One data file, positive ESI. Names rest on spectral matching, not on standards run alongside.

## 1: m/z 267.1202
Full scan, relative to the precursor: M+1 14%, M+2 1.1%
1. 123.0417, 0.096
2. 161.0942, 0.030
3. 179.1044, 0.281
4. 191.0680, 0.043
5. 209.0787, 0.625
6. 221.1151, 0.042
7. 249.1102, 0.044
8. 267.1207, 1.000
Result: Likely formula C12H20O5 ([M+Na]+, ion C12H20NaO5+). (p = 0.91). Elutes at 4.4 min. CE 60.
Fragment ions: 267.1207 C12H20NaO5+ (precursor); 249.1102 C12H18NaO4+ (loss of H2O); 221.1151 C11H18NaO3+ (loss of CH2O2); 209.0787 C9H14NaO4+ (loss of C3H6O); 191.0680 C9H12NaO3+ (loss of C3H8O2); 179.1044 C9H16NaO2+ (loss of C3H4O3); 161.0942 C9H14NaO+; 123.0417 C5H8NaO2+

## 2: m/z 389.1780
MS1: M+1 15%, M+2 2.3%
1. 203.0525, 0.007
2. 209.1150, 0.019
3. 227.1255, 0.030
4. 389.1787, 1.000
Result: Likely formula C16H30O9 ([M+Na]+, ion C16H30NaO9+). (p = 1.00). Elutes at 4.2 min. CE 60.
Fragment ions: 389.1787 C16H30NaO9+ (precursor); 227.1255 C10H20NaO4+; 209.1150 C10H18NaO3+; 203.0525 C6H12NaO6+

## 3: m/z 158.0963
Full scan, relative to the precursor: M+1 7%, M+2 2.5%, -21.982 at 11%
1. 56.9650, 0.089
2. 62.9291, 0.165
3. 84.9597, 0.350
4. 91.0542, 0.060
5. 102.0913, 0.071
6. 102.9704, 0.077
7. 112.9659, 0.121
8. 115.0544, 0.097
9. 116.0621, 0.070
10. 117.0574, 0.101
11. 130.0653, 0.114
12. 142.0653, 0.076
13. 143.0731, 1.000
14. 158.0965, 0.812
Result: Composition C11H12N+; not identified further. Possibly formed in the source. (p = 0.98). Elutes at 4.1 min. CE 60.
Fragment ions: 158.0965 C11H12N+ (precursor); 143.0731 C10H9N+•; 142.0653 C10H8N+ (loss of CH4); 130.0653 C9H8N+ (loss of C2H4); 117.0574 C8H7N+•; 115.0544 C9H7+ (loss of C2H5N); 91.0542 C7H7+ (loss of C4H5N)

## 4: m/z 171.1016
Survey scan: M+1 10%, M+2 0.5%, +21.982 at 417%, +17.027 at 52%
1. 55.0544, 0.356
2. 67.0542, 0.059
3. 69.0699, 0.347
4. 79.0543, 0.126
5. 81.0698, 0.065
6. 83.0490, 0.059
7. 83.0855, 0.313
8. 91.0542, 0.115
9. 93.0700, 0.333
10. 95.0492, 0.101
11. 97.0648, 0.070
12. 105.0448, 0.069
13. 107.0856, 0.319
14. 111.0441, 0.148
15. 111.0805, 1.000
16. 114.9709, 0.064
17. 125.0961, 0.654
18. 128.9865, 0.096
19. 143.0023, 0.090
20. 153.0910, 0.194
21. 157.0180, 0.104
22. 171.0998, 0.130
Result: Likely formula C9H14O3 ([M+H]+, ion C9H15O3+). (p = 0.88). Elutes at 4.2 min. CE 60.
Fragment ions: 171.0998 C9H15O3+ (precursor); 153.0910 C9H13O2+ (loss of H2O); 125.0961 C8H13O+ (loss of CH2O2); 111.0805 C7H11O+ (loss of C2H4O2); 111.0441 C6H7O2+ (loss of C3H8O); 107.0856 C8H11+ (loss of CH2O2 + H2O); 97.0648 C6H9O+ (loss of C3H6O2); 95.0492 C6H7O+ (loss of C3H8O2); 93.0700 C7H9+ (loss of C2H6O3); 91.0542 C7H7+ (loss of C2H8O3); 83.0855 C6H11+ (loss of C3H4O3); 83.0490 C5H7O+ (loss of C4H8O2); 81.0698 C6H9+ (loss of C3H6O3); 79.0543 C6H7+ (loss of C3H8O3); 69.0699 C5H9+; 67.0542 C5H7+; 55.0544 C4H7+

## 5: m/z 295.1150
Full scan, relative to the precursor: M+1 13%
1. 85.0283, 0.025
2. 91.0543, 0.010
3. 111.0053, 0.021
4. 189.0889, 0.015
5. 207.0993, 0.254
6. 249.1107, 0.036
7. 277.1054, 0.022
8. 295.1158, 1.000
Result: Likely formula C13H20O6 ([M+Na]+, ion C13H20NaO6+). (p = 0.96). Elutes at 4.3 min. CE 60.
Fragment ions: 295.1158 C13H20NaO6+ (precursor); 277.1054 C13H18NaO5+ (loss of H2O); 249.1107 C12H18NaO4+ (loss of CH2O2); 207.0993 C10H16NaO3+ (loss of C3H4O3); 189.0889 C10H14NaO2+; 111.0053 C3H4NaO3+; 91.0543 C7H7+; 85.0283 C4H5O2+

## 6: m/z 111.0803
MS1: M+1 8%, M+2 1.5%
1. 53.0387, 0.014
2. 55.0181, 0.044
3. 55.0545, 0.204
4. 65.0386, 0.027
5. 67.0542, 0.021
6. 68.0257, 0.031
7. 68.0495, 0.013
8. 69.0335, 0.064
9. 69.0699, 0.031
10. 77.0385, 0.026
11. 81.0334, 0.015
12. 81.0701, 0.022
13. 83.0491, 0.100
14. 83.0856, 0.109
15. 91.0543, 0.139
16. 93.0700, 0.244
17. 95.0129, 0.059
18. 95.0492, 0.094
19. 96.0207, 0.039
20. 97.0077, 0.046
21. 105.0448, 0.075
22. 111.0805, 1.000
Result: Composition C7H11O+; not identified further. Possibly formed in the source. (p = 1.00). Elutes at 4.3 min. CE 60.
Fragment ions: 111.0805 C7H11O+ (precursor); 95.0492 C6H7O+ (loss of CH4); 93.0700 C7H9+ (loss of H2O); 83.0856 C6H11+ (loss of CO); 83.0491 C5H7O+ (loss of C2H4); 81.0701 C6H9+ (loss of CH2O); 81.0334 C5H5O+ (loss of C2H6); 77.0385 C6H5+ (loss of CH6O); 69.0699 C5H9+ (loss of C2H2O); 69.0335 C4H5O+ (loss of C3H6); 67.0542 C5H7+ (loss of C2H4O); 65.0386 C5H5+ (loss of C2H6O); 55.0545 C4H7+ (loss of C3H4O); 55.0181 C3H3O+ (loss of C4H8); 53.0387 C4H5+ (loss of C3H6O)

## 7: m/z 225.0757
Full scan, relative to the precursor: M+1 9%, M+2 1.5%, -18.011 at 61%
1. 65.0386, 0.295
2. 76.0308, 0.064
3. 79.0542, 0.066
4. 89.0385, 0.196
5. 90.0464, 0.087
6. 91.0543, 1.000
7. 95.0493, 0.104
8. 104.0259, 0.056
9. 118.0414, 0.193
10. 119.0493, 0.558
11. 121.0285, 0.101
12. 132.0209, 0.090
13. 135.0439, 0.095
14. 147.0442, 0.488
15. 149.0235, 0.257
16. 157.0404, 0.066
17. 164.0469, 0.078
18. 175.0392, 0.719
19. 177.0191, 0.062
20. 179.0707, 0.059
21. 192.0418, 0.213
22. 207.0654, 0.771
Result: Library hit: Sinapic acid; C11H12O5; [M+H]+; COc1cc(C=CC(=O)O)cc(OC)c1O. Elutes at 4.1 min. CE 60.
Fragment ions: 207.0654 C11H11O4+ (loss of H2O); 192.0418 C10H8O4+•; 179.0707 C10H11O3+ (loss of CH2O2); 177.0191 C9H5O4+ (loss of C2H8O); 175.0392 C10H7O3+ (loss of CH6O2); 149.0235 C8H5O3+ (loss of C3H8O2); 147.0442 C9H7O2+ coumaroyl acylium; 135.0439 C8H7O2+ (loss of C3H6O3); 121.0285 C7H5O2+; 119.0493 C8H7O+; 118.0414 C8H6O+•; 95.0493 C6H7O+; 91.0543 C7H7+ benzyl/tropylium; 89.0385 C7H5+; 79.0542 C6H7+; 65.0386 C5H5+

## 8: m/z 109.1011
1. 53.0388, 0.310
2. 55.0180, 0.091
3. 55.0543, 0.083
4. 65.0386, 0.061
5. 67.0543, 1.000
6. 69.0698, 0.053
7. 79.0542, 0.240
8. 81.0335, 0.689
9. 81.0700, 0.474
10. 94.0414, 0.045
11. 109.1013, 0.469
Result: Composition C8H13+; not identified further. (p = 1.00). Elutes at 4.4 min. CE 60.
Fragment ions: 109.1013 C8H13+ (precursor); 81.0700 C6H9+ (loss of C2H4); 79.0542 C6H7+ (loss of C2H6); 69.0698 C5H9+ (loss of C3H4); 67.0543 C5H7+ (loss of C3H6); 65.0386 C5H5+ (loss of C3H8); 55.0543 C4H7+ (loss of C4H6); 53.0388 C4H5+ (loss of C4H8)

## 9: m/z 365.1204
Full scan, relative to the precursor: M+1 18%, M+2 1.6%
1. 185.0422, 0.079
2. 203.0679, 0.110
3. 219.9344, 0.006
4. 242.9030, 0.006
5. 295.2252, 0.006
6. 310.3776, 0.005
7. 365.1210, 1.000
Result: Composition C16H22NaO8+; not identified further. (p = 0.97). Elutes at 4.3 min. CE 60.
Possible structures for C16H22O8 [M+Na]+ (probability): Myzodendrone, CC(=O)CCc1ccc(O)c(OC2OC(CO)C(O)C(O)C2O)c1 11%; COC(=O)CCc1ccc(OC2OC(CO)C(O)C(O)C2O)cc1 3%; other 86%
Fragment ions: 365.1210 C16H22NaO8+ (precursor); 203.0679 C10H12NaO3+; 185.0422 C6H10NaO5+

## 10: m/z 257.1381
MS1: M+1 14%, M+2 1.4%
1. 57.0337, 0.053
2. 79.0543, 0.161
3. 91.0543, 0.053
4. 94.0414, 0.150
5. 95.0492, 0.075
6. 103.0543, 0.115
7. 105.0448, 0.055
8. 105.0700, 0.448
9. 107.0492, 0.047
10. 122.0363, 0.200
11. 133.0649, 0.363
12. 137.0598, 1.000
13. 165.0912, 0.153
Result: Likely formula C13H20O5 ([M+H]+, ion C13H21O5+). (p = 1.00). Elutes at 4.4 min. CE 60.
Possible structures for C13H20O5 [M+H]+ (probability): 2-[4-(3-Hydroxypropyl)-2-methoxyphenoxy]-1,3-propanediol, COc1cc(CCCO)ccc1OC(CO)CO 50%; other 50%
Fragment ions: 165.0912 C10H13O2+ (loss of C3H8O3); 137.0598 C8H9O2+; 133.0649 C9H9O+; 122.0363 C7H6O2+•; 107.0492 C7H7O+; 105.0700 C8H9+; 103.0543 C8H7+; 95.0492 C6H7O+; 94.0414 C6H6O+•; 91.0543 C7H7+; 79.0543 C6H7+; 57.0337 C3H5O+

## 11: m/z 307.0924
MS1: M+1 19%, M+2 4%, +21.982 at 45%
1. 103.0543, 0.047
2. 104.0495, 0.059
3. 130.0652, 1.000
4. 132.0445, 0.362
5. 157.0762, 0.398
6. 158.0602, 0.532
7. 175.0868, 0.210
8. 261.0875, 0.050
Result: Likely formula C14H14N2O6 ([M+H]+, ion C14H15N2O6+). (p = 0.96). Elutes at 4.1 min. CE 60.
Fragment ions: 261.0875 C13H13N2O4+ (loss of CH2O2); 175.0868 C10H11N2O+; 158.0602 C10H8NO+; 157.0762 C10H9N2+; 132.0445 C8H6NO+; 130.0652 C9H8N+; 104.0495 C7H6N+; 103.0543 C8H7+

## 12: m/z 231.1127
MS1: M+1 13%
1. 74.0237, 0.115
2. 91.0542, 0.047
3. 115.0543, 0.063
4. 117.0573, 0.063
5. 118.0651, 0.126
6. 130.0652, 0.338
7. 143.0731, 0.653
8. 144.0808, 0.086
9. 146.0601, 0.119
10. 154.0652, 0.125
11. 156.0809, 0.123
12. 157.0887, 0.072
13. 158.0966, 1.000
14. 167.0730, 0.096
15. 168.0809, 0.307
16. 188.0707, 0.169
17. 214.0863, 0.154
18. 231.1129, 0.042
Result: C13H14N2O2, seen as [M+H]+. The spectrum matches Tetrahydroharman-3-carboxylic acid, CC1NC(C(=O)O)Cc2c1[nH]c1ccccc21 (MSI level 2). Regioisomers cannot be ruled out by MS2. Elutes at 4.0 min. CE 60.
Fragment ions: 231.1129 C13H15N2O2+ (precursor); 214.0863 C13H12NO2+ (loss of NH3); 188.0707 C11H10NO2+ (loss of C2H5N); 168.0809 C12H10N+ (loss of CH5NO2); 158.0966 C11H12N+ (loss of C2H3NO2); 156.0809 C11H10N+ (loss of C2H5NO2); 154.0652 C11H8N+ (loss of C2H7NO2); 146.0601 C9H8NO+ (loss of C4H7NO); 144.0808 C10H10N+ (loss of C3H5NO2); 143.0731 C10H9N+•; 130.0652 C9H8N+ indolylmethyl (quinolinium); 118.0651 C8H8N+; 115.0543 C9H7+; 74.0237 C2H4NO2+

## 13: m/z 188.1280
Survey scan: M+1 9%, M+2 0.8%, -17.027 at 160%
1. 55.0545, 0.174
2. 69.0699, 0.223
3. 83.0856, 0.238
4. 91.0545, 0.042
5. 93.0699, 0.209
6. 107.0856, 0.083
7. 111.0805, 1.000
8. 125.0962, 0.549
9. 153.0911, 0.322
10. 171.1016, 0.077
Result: Composition C9H18NO3+; not identified further. (p = 1.00). Elutes at 4.2 min. CE 60.
Fragment ions: 171.1016 C9H15O3+ (loss of NH3); 153.0911 C9H13O2+ (loss of H2O + NH3); 125.0962 C8H13O+ (loss of CH5NO2); 111.0805 C7H11O+ (loss of C2H7NO2); 107.0856 C8H11+ (loss of CH7NO3); 93.0699 C7H9+ (loss of C2H9NO3); 91.0545 C7H7+ (loss of C2H11NO3); 83.0856 C6H11+; 69.0699 C5H9+; 55.0545 C4H7+

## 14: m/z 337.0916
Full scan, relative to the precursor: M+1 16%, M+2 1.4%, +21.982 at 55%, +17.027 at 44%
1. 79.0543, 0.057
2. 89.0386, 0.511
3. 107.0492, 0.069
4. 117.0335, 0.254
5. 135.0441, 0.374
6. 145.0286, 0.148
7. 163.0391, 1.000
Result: Composition C16H17O8+; not identified further. (p = 1.00). Elutes at 4.4 min. CE 60.
Fragment ions: 163.0391 C9H7O3+; 145.0286 C9H5O2+; 135.0441 C8H7O2+; 117.0335 C8H5O+; 107.0492 C7H7O+; 89.0386 C7H5+; 79.0543 C6H7+

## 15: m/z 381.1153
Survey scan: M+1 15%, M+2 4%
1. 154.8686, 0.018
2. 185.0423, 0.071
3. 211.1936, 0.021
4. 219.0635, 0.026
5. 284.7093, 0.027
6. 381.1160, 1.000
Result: Composition C16H22NaO9+; not identified further. (p = 0.97). Elutes at 4.1 min. CE 60.
Possible structures for C16H22O9 [M+Na]+ (probability): COc1cc(CCC(=O)O)ccc1OC1OC(CO)C(O)C(O)C1O 27%; sweroside, C=CC1C(OC2OC(CO)C(O)C(O)C2O)OC=C2C(=O)OCCC21 4%; other 69%
Fragment ions: 381.1160 C16H22NaO9+ (precursor); 219.0635 C10H12NaO4+; 185.0423 C6H10NaO5+

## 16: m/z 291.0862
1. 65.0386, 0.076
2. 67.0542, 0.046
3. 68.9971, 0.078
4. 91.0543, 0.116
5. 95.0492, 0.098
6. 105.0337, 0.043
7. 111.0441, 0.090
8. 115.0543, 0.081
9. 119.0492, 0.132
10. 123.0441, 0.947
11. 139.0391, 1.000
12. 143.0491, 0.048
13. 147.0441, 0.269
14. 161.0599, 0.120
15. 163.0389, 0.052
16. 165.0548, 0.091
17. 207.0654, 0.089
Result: Neutral formula C15H14O6 ([M+H]+); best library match epicatechin, SMILES Oc1cc(O)c2c(c1)OC(c1ccc(O)c(O)c1)C(O)C2. Ambiguous: 3`,4,4`,5,7-Pentahydroxyflavan (Oc1cc(O)c2c(c1)OC(c1ccc(O)c(O)c1)CC2O) fits too. Elutes at 4.2 min. CE 60.
Fragment ions: 165.0548 C9H9O3+; 163.0389 C9H7O3+; 161.0599 C10H9O2+; 147.0441 C9H7O2+; 143.0491 C10H7O+; 139.0391 C7H7O3+; 123.0441 C7H7O2+; 119.0492 C8H7O+; 115.0543 C9H7+; 111.0441 C6H7O2+; 105.0337 C7H5O+; 95.0492 C6H7O+; 91.0543 C7H7+; 68.9971 C3HO2+; 67.0542 C5H7+; 65.0386 C5H5+

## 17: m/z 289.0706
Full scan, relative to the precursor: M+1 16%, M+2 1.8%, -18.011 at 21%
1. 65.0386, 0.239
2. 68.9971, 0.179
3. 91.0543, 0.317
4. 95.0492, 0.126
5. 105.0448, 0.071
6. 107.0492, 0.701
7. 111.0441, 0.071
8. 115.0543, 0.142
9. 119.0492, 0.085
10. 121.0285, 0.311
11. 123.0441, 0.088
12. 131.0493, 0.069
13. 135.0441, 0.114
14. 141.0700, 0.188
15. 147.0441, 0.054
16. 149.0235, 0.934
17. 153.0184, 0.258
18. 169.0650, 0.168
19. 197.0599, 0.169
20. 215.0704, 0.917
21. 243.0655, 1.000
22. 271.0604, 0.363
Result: Level 3: C15H12O6 | [M+H]+ | Dihydrokaempferol or isomer | O=C1c2c(O)cc(O)cc2OC(c2ccc(O)cc2)C1O Alternative with the same formula: Maesopsin (O=C1c2c(O)cc(O)cc2OC1(O)Cc1ccc(O)cc1). Elutes at 4.3 min. CE 60.
Fragment ions: 271.0604 C15H11O5+ (loss of H2O); 243.0655 C14H11O4+ (loss of CH2O2); 215.0704 C13H11O3+ (loss of C2H2O3); 197.0599 C13H9O2+ (loss of C2H4O4); 169.0650 C12H9O+; 153.0184 C7H5O4+; 149.0235 C8H5O3+; 147.0441 C9H7O2+; 141.0700 C11H9+; 131.0493 C9H7O+; 121.0285 C7H5O2+; 119.0492 C8H7O+; 115.0543 C9H7+; 107.0492 C7H7O+; 91.0543 C7H7+; 68.9971 C3HO2+; 65.0386 C5H5+

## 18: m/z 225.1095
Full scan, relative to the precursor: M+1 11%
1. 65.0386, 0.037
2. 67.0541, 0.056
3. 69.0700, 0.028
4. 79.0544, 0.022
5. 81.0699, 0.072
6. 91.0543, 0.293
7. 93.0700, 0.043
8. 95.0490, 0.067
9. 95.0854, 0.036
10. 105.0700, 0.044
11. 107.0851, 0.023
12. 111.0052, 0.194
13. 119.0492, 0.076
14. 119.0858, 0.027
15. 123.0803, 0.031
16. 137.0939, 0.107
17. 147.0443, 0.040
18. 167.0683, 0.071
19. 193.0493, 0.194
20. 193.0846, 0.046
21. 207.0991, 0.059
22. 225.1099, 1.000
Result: Likely formula C10H18O4 ([M+Na]+, ion C10H18NaO4+). (p = 0.94). Elutes at 4.3 min. CE 60.
Fragment ions: 225.1099 C10H18NaO4+ (precursor); 207.0991 C10H16NaO3+ (loss of H2O); 193.0846 C9H14NaO3+ (loss of CH4O); 167.0683 C7H12NaO3+ (loss of C3H6O); 137.0939 C7H14NaO+ (loss of C3H4O3); 123.0803 C8H11O+; 119.0858 C9H11+; 119.0492 C8H7O+; 111.0052 C3H4NaO3+; 107.0851 C8H11+; 105.0700 C8H9+; 95.0854 C7H11+; 95.0490 C6H7O+; 93.0700 C7H9+; 91.0543 C7H7+; 81.0699 C6H9+; 79.0544 C6H7+; 69.0700 C5H9+; 67.0541 C5H7+; 65.0386 C5H5+

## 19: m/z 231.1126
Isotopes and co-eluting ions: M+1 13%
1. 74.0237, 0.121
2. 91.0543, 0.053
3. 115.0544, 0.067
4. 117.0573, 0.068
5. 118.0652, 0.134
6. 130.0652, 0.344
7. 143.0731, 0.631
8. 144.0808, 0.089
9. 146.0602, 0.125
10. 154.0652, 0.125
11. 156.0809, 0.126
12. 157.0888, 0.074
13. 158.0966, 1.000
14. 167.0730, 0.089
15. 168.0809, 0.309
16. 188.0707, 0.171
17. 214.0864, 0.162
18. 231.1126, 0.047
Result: C13H14N2O2, seen as [M+H]+. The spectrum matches Tetrahydroharman-3-carboxylic acid, CC1NC(C(=O)O)Cc2c1[nH]c1ccccc21 (MSI level 2). Elutes at 4.4 min. CE 60.
Fragment ions: 231.1126 C13H15N2O2+ (precursor); 214.0864 C13H12NO2+ (loss of NH3); 188.0707 C11H10NO2+ (loss of C2H5N); 168.0809 C12H10N+ (loss of CH5NO2); 158.0966 C11H12N+ (loss of C2H3NO2); 156.0809 C11H10N+ (loss of C2H5NO2); 154.0652 C11H8N+ (loss of C2H7NO2); 146.0602 C9H8NO+ (loss of C4H7NO); 144.0808 C10H10N+ (loss of C3H5NO2); 143.0731 C10H9N+•; 130.0652 C9H8N+ indolylmethyl (quinolinium); 118.0652 C8H8N+; 115.0544 C9H7+; 74.0237 C2H4NO2+

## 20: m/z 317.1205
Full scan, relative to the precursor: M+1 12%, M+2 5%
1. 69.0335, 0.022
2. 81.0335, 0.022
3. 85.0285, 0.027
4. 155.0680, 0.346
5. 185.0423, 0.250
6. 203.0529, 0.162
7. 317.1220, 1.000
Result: Likely formula C12H22O8 ([M+Na]+, ion C12H22NaO8+). (p = 1.00). Elutes at 4.2 min. CE 60.
Fragment ions: 317.1220 C12H22NaO8+ (precursor); 203.0529 C6H12NaO6+; 185.0423 C6H10NaO5+; 155.0680 C6H12NaO3+; 85.0285 C4H5O2+; 81.0335 C5H5O+; 69.0335 C4H5O+

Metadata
Mass spectrometer: Thermo Q Exactive Orbitrap
Study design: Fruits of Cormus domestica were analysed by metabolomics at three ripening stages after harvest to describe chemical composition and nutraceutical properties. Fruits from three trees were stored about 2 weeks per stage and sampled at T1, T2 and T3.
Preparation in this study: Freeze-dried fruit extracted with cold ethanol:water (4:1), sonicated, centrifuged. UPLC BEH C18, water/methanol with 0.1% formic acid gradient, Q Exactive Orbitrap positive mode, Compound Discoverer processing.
Run type: pooled QC
Method: positive mode, data-dependent top5 MS2
Run details: material: Plant; chromatography: Reversed phase; ACQUITY UPLC BEH C18 (100 x 2.1mm,1.7um)
Study: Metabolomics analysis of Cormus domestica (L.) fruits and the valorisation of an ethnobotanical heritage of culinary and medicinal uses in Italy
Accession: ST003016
